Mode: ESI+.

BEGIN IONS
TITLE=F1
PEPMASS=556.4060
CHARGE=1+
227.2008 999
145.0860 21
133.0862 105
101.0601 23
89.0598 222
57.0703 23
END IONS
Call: Ion C27H58NO10+, likely [M+NH4]+ of C27H54O10; structure open. (p = 0.98). RT 314 s.
Peaks: 89.0598 = C4H9O2+; 133.0862 = C6H13O3+; 227.2008 = C14H27O2+
Chance of each structure for C27H54O10 [M+NH4]+: CCCCCCCCCCCC(=O)OCCOCC(O)COCCOCCOCCOCCOCCO (in silico) 0.09; CCCCCCCCCCCC(=O)OCCOCCOCC(O)COCCOCCOCCOCCO (in silico) 0.07; none of these 0.84

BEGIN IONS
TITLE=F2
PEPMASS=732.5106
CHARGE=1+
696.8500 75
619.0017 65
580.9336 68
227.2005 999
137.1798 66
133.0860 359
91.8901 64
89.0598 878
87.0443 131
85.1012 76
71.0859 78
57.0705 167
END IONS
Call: Ion C35H74NO14+, likely [M+NH4]+ of C35H70O14; structure open. (p = 0.94). RT 318 s.
Peaks: 57.0705 = C4H9+; 71.0859 = C5H11+; 85.1012 = C6H13+; 87.0443 = C4H7O2+; 89.0598 = C4H9O2+; 133.0860 = C6H13O3+; 227.2005 = C14H27O2+
Chance of each structure for C35H70O14 [M+NH4]+: CCCCCCCCCCCC(=O)OCCOCCOCCOCCOCCOCCOCCOCCOCCOCCOCC(O)CO (in silico) 0.06; CCCCCCCCCCCC(=O)OCCOCCOCCOCCOCCOCCOCC(O)COCCOCCOCCOCCO (in silico) 0.05; CCCCCCCCCCCC(=O)OCCOCC(O)COCCOCCOCCOCCOCCOCCOCCOCCOCCO (in silico) 0.04; none of these 0.85

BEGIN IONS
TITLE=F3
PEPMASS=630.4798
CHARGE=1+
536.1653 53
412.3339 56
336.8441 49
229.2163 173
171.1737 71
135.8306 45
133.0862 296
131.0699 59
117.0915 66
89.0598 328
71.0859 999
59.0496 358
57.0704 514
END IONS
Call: Ion C31H68NO11+, likely [M+NH4]+ of C31H64O11; structure open. Likely class: Organooxygen compounds. (p = 0.95). RT 324 s.
Peaks: 57.0704 = C4H9+; 59.0496 = C3H7O+; 71.0859 = C5H11+; 89.0598 = C4H9O2+; 117.0915 = C6H13O2+; 131.0699 = C6H11O3+; 133.0862 = C6H13O3+; 171.1737 = C11H23O+; 229.2163 = C14H29O2+
Chance of each structure for C31H64O11 [M+NH4]+: CCCCCCCCOCC(C)OCC(C)OCC(C)OCCOCCOCCOCCOCCOCCOCCO (in silico) 0.15; CCCCCCCCCCCOCCOCCOCCOCCOCCOCCOCCOCCOCCOCCO 0.03; none of these 0.82

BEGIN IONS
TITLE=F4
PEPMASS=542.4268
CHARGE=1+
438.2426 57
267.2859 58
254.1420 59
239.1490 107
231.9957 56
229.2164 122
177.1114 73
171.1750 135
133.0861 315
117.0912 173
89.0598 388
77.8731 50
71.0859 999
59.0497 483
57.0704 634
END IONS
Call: Ion C27H60NO9+, likely [M+NH4]+ of C27H56O9; structure open. Likely class: Organooxygen compounds. (p = 0.98). RT 326 s.
Peaks: 57.0704 = C4H9+; 59.0497 = C3H7O+; 71.0859 = C5H11+; 89.0598 = C4H9O2+; 117.0912 = C6H13O2+; 133.0861 = C6H13O3+; 171.1750 = C11H23O+; 229.2164 = C14H29O2+; 239.1490 = C10H23O6+
Chance of each structure for C27H56O9 [M+NH4]+: CCCCCCCCOCC(C)OCC(C)OCC(C)OCCOCCOCCOCCOCCO (in silico) 0.11; CCCCC(CC)COCC(C)OCC(C)OCC(C)OCCOCCOCCOCCOCCO (in silico) 0.03; none of these 0.86

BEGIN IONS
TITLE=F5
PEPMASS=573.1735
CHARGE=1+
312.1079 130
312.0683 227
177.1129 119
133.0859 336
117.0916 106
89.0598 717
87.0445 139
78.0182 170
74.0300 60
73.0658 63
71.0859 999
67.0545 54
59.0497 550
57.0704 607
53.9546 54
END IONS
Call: Ion C30H30NaO10+, likely [M+Na]+ of C30H30O10; structure open. Another ion of the same compound would help confirm this. (p = 0.92). RT 326 s.
Peaks: 57.0704 = C4H9+; 59.0497 = C3H7O+; 67.0545 = C5H7+; 71.0859 = C5H11+; 73.0658 = C4H9O+; 87.0445 = C4H7O2+; 89.0598 = C4H9O2+; 117.0916 = C6H13O2+; 133.0859 = C6H13O3+; 177.1129 = C8H17O4+

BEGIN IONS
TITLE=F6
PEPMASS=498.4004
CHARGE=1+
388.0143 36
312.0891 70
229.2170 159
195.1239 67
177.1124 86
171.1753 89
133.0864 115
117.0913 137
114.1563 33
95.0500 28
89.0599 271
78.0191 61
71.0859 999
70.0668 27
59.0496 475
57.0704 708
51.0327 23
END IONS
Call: Ion C25H56NO8+, likely [M+NH4]+ of C25H52O8; structure open. (p = 0.96). RT 327 s.
Peaks: 57.0704 = C4H9+; 59.0496 = C3H7O+; 71.0859 = C5H11+; 89.0599 = C4H9O2+; 117.0913 = C6H13O2+; 133.0864 = C6H13O3+; 171.1753 = C11H23O+; 177.1124 = C8H17O4+; 195.1239 = C8H19O5+; 229.2170 = C14H29O2+
Chance of each structure for C25H52O8 [M+NH4]+: CCCCCCCCOCC(C)OCC(C)OCC(C)OCCOCCOCCOCCO (in silico) 0.11; CCCCC(CC)COCC(C)OCC(C)OCC(C)OCCOCCOCCOCCO (in silico) 0.03; none of these 0.86

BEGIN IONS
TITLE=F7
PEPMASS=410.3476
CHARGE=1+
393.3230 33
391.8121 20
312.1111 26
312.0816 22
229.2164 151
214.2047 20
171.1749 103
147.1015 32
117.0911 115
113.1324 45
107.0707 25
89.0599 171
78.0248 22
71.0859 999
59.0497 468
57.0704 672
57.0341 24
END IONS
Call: Ion C21H48NO6+, likely [M+NH4]+ of C21H44O6; structure open. (p = 0.95). RT 329 s.
Peaks: 57.0704 = C4H9+; 59.0497 = C3H7O+; 71.0859 = C5H11+; 113.1324 = C8H17+; 117.0911 = C6H13O2+; 171.1749 = C11H23O+
Chance of each structure for C21H44O6 [M+NH4]+: CCCCCCCCOCC(C)OCC(C)OCC(C)OCCOCCO (in silico) 0.11; none of these 0.89

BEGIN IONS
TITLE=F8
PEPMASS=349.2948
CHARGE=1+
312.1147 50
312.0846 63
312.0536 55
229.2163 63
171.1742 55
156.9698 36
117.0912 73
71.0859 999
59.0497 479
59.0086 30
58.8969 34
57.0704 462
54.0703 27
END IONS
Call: Ion C19H41O5+, likely [M+H]+ of C19H40O5; structure open. (p = 0.94). RT 333 s.
Peaks: 57.0704 = C4H9+; 59.0497 = C3H7O+; 71.0859 = C5H11+; 117.0912 = C6H13O2+; 171.1742 = C11H23O+; 229.2163 = C14H29O2+

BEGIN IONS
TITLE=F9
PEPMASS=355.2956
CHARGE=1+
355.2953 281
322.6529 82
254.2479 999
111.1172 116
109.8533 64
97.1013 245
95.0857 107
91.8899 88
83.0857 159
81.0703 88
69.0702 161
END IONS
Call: Ion C20H39N2O3+, likely [M+H]+ of C20H38N2O3; structure open. (p = 0.74). RT 335 s.
Peaks: 69.0702 = C5H9+; 81.0703 = C6H9+; 83.0857 = C6H11+; 95.0857 = C7H11+; 97.1013 = C7H13+; 111.1172 = C8H15+; 254.2479 = C16H32NO+; 355.2953 = C20H39N2O3+ (precursor)

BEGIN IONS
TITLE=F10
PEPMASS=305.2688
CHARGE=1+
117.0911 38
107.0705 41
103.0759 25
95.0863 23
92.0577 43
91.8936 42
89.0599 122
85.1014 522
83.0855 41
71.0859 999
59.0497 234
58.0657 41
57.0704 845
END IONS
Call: Ion C17H37O4+, likely [M+H]+ of C17H36O4; structure open. (p = 0.99). RT 336 s.
Peaks: 57.0704 = C4H9+; 59.0497 = C3H7O+; 71.0859 = C5H11+; 83.0855 = C6H11+; 85.1014 = C6H13+; 107.0705 = C4H11O3+
Chance of each structure for C17H36O4 [M+H]+: 2-[2-(2-undecoxyethoxy)ethoxy]ethanol, CCCCCCCCCCCOCCOCCOCCO 0.17; 2-[2-[2-(8-methyldecoxy)ethoxy]ethoxy]ethanol, CCC(C)CCCCCCCOCCOCCOCCO 0.13; none of these 0.70

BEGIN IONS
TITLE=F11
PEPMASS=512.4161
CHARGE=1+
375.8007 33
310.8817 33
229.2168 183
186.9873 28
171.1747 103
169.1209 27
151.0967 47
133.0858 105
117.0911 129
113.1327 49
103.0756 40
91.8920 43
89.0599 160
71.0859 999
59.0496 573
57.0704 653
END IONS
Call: Ion C26H58NO8+, likely [M+NH4]+ of C26H54O8; structure open. (p = 0.96). RT 343 s.
Peaks: 57.0704 = C4H9+; 59.0496 = C3H7O+; 71.0859 = C5H11+; 89.0599 = C4H9O2+; 113.1327 = C8H17+; 117.0911 = C6H13O2+; 133.0858 = C6H13O3+; 151.0967 = C6H15O4+; 171.1747 = C11H23O+; 229.2168 = C14H29O2+
Chance of each structure for C26H54O8 [M+NH4]+: CCCCCCCCOCC(C)OCC(C)OCC(C)OCC(C)OCCOCCOCCO (in silico) 0.18; Dodecylheptaglycol, CCCCCCCCCCCCOCCOCCOCCOCCOCCOCCOCCO 0.05; none of these 0.77

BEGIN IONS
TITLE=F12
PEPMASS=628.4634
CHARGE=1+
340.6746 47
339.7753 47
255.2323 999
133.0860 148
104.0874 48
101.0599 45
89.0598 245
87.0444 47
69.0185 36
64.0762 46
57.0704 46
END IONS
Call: Ion C31H66NO11+, likely [M+NH4]+ of C31H62O11; structure open. (p = 0.96). RT 347 s.
Peaks: 57.0704 = C4H9+; 87.0444 = C4H7O2+; 89.0598 = C4H9O2+; 101.0599 = C5H9O2+; 133.0860 = C6H13O3+; 255.2323 = C16H31O2+
Chance of each structure for C31H62O11 [M+NH4]+: CCCCCCCCCCCCCC(=O)OCCOCCOCCOCC(O)COCCOCCOCCOCCO (in silico) 0.07; CCCCCCCCCCCCCC(=O)OCCOCCOCCOCCOCC(O)COCCOCCOCCO (in silico) 0.06; none of these 0.87

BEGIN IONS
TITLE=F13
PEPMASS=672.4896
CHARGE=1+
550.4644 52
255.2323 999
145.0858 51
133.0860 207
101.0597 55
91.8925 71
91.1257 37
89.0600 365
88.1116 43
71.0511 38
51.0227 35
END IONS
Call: Ion C33H70NO12+, likely [M+NH4]+ of C33H66O12; structure open. (p = 0.95). RT 348 s.
Peaks: 89.0600 = C4H9O2+; 101.0597 = C5H9O2+; 133.0860 = C6H13O3+; 145.0858 = C7H13O3+; 255.2323 = C16H31O2+
Chance of each structure for C33H66O12 [M+NH4]+: CCCCCCCCCCCCCC(=O)OCCOCCOCCOCCOCC(O)COCCOCCOCCOCCO (in silico) 0.08; CCCCCCCCCCCCCC(=O)OCCOCCOCCOCCOCCOCC(O)COCCOCCOCCO (in silico) 0.04; none of these 0.88

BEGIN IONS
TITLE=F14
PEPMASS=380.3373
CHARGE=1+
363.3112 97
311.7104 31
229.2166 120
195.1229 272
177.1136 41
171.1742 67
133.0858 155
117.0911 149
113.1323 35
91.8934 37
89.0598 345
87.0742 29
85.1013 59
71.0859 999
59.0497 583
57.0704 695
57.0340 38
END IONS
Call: Ion C20H46NO5+, likely [M+NH4]+ of C20H42O5; structure open. (p = 0.92). RT 351 s.
Peaks: 57.0704 = C4H9+; 59.0497 = C3H7O+; 71.0859 = C5H11+; 85.1013 = C6H13+; 117.0911 = C6H13O2+; 171.1742 = C11H23O+; 195.1229 = C8H19O5+; 363.3112 = C20H43O5+

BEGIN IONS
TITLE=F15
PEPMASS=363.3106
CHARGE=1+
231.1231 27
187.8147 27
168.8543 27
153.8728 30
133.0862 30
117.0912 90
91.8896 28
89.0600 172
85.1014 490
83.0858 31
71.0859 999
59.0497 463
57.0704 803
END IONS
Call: Composition C20H43O5+; not identified further. Another ion of the same compound would help confirm this. (p = 0.93). RT 352 s.
Peaks: 57.0704 = C4H9+; 59.0497 = C3H7O+; 71.0859 = C5H11+; 85.1014 = C6H13+; 117.0912 = C6H13O2+

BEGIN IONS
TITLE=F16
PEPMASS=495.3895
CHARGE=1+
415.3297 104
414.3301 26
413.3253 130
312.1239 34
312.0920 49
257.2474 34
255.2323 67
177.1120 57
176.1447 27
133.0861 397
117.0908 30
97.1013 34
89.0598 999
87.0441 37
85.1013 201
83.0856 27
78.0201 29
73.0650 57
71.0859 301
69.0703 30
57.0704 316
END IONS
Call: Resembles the [M+H]+ spectrum of Laureth-5 (CCCCCCCCCCCCOCCOCCOCCOCCOCCO, m/z 407.3367); the precursor differs by +C4H8O2. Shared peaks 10, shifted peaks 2. Ion C26H55O8+, neutral C26H54O8. The link is tentative. RT 353 s.
Peaks: 57.0704 = C4H9+; 69.0703 = C5H9+; 71.0859 = C5H11+; 73.0650 = C4H9O+; 83.0856 = C6H11+; 85.1013 = C6H13+; 87.0441 = C4H7O2+; 89.0598 = C4H9O2+; 97.1013 = C7H13+; 133.0861 = C6H13O3+; 177.1120 = C8H17O4+; 257.2474 = C16H33O2+

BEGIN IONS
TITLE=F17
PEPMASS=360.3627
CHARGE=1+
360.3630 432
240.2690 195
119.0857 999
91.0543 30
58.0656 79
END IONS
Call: Composition C25H46N+; not identified further. (p = 1.00). RT 373 s.
Peaks: 58.0656 = C3H8N+; 119.0857 = C9H11+; 240.2690 = C16H34N+; 360.3630 = C25H46N+ (precursor)

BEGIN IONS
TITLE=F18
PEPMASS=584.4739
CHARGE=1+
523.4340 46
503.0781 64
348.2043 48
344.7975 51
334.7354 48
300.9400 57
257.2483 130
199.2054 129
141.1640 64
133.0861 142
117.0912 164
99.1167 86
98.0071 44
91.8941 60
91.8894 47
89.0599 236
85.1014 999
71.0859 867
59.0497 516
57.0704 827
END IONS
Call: Ion C30H66NO9+, likely [M+NH4]+ of C30H62O9; structure open. (p = 0.91). RT 379 s.
Peaks: 57.0704 = C4H9+; 59.0497 = C3H7O+; 71.0859 = C5H11+; 85.1014 = C6H13+; 89.0599 = C4H9O2+; 99.1167 = C7H15+; 117.0912 = C6H13O2+; 133.0861 = C6H13O3+; 141.1640 = C10H21+; 199.2054 = C13H27O+; 257.2483 = C16H33O2+
Chance of each structure for C30H62O9 [M+NH4]+: CCCCCCCCCCOCC(C)OCC(C)OCC(C)OCC(C)OCCOCCOCCOCCO (in silico) 0.22; none of these 0.78

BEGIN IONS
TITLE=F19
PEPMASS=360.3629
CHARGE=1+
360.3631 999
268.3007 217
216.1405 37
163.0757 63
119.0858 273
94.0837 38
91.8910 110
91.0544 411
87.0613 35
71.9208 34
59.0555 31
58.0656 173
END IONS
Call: Ion C25H46N+, likely [M]+ of C25H46N; structure open. (p = 0.93). RT 403 s.
Peaks: 58.0656 = C3H8N+; 91.0544 = C7H7+; 119.0858 = C9H11+; 268.3007 = C18H38N+; 360.3631 = C25H46N+ (precursor)
Chance of each structure for C25H46N [M]+: (4-ethylphenyl)methyl-dimethyl-tetradecylazanium, CCCCCCCCCCCCCC[N+](C)(C)Cc1ccc(CC)cc1 0.49; Cetalkonium, CCCCCCCCCCCCCCCC[N+](C)(C)Cc1ccccc1 0.13; none of these 0.38

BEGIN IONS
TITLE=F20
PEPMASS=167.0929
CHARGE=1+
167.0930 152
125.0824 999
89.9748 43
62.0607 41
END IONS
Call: Ion C7H11N4O+, likely [M+H]+ of C7H10N4O; structure open. (p = 0.95). RT 606 s.
Peaks: 62.0607 = C2H8NO+; 125.0824 = C5H9N4+; 167.0930 = C7H11N4O+ (precursor)
Chance of each structure for C7H10N4O [M+H]+: CC(=O)Nc1ncc(C)c(N)n1 (in silico) 0.11; CC(=O)Nc1nnc(C)c(C)n1 (in silico) 0.08; none of these 0.81

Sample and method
Sample origin: Homo sapiens
MS platform: Q Exactive
Sample: material: skin swab
Study: Pharm vs Control Skin study
